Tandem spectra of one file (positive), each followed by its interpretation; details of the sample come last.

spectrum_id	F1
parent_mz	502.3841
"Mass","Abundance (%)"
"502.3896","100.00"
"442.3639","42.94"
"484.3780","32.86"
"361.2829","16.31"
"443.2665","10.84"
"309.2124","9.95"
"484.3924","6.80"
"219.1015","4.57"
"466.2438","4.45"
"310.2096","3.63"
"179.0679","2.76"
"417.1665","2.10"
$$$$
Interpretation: Not annotated. Observed at 3.1 min.

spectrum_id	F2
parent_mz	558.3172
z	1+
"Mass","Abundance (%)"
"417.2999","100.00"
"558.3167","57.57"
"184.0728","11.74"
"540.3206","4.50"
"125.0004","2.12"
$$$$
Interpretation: Ion formula C28H49NO8P+; adduct and structure open. Likely class: Glycerophospholipids. Confidence 0.97. Observed at 1.9 min.
Peak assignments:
  558.3167 C28H49NO8P+ precursor
  417.2999 C26H41O4+ loss of C2H8NO4P
  184.0728 C5H15NO4P+

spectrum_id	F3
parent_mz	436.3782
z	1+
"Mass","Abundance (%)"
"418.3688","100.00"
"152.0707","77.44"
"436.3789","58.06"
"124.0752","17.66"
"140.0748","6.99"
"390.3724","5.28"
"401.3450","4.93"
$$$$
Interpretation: Ion formula C27H50NO3+; adduct and structure open. Confidence 0.99. Observed at 3.1 min.
Peak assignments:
  436.3789 C27H50NO3+ precursor
  418.3688 C27H48NO2+ loss of H2O
  390.3724 C26H48NO+ loss of CH2O2
  152.0707 C8H10NO2+
  124.0752 C7H10NO+

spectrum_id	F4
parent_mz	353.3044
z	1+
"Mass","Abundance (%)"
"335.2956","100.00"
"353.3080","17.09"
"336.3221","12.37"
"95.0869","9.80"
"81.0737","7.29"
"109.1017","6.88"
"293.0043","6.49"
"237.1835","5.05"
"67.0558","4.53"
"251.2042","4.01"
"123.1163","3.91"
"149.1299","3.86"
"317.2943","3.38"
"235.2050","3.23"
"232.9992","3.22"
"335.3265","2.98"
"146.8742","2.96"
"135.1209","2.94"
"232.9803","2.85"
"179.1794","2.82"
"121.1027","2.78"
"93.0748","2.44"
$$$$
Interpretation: Ion formula C22H41O3+; adduct and structure open. Another ion of the same compound would help confirm this. Confidence 0.94. Observed at 1.9 min.
Peak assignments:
  353.3080 C22H41O3+ precursor
  335.2956 C22H39O2+ loss of H2O
  109.1017 C8H13+

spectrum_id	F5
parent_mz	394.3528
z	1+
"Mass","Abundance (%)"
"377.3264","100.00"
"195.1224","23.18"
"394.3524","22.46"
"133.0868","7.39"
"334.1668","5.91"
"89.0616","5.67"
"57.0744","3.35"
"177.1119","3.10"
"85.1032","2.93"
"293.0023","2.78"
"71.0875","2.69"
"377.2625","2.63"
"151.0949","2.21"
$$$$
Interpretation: Likely formula C21H44O5 ([M+NH4]+, ion C21H48NO5+). Likely class: Organooxygen compounds. Confidence 0.97. Observed at 1.9 min.
Peak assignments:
  394.3524 C21H48NO5+ precursor
  377.3264 C21H45O5+ loss of NH3
  195.1224 C8H19O5+ loss of C13H29N
Structure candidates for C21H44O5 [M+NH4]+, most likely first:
  2-[2-[2-(2-tridecoxyethoxy)ethoxy]ethoxy]ethanol, CCCCCCCCCCCCCOCCOCCOCCOCCO (46%)
  2-[2-[2-[2-(11-methyldodecoxy)ethoxy]ethoxy]ethoxy]ethanol, CC(C)CCCCCCCCCCOCCOCCOCCOCCO (8%)
  none of these (46%)

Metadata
Organism listed for the study: Homo sapiens/Rattus norvegicus
Method: QTOF positive mode
Dataset: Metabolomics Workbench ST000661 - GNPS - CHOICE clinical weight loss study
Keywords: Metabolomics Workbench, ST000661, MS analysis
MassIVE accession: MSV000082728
